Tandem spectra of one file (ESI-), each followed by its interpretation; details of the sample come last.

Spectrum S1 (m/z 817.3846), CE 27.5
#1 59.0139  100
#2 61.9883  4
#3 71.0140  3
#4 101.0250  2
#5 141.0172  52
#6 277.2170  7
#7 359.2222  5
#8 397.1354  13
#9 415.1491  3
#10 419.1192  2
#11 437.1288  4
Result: Not annotated.

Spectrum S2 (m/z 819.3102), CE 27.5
#1 59.0138  4
#2 120.0459  2
#3 122.0614  6 C7H8NO-
#4 134.0614  3
#5 136.0770  11 C8H10NO-
#6 171.1178  3
#7 190.0513  4 C10H8NO3-
#8 214.1239  10 C14H16NO-
#9 227.0826  2
#10 229.0985  5 C13H13N2O2-
#11 230.1187  4
#12 241.0985  6 C14H13N2O2-
#13 242.1062  16 C14H14N2O2-•
#14 257.1298  77 C15H17N2O2-
#15 258.1334  4
#16 301.1197  100 C16H17N2O4-
#17 302.1228  5
#18 517.1832  22 C25H29N2O10-
Result: Ion formula C41H47N4O14-; adduct and structure open. (p = 0.93).

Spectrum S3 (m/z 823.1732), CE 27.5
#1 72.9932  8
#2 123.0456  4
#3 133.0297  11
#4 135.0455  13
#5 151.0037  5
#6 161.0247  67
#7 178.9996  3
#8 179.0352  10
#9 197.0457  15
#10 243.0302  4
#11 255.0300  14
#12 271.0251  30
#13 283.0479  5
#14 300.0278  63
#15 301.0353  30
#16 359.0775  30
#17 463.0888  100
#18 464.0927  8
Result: No confident match or formula.
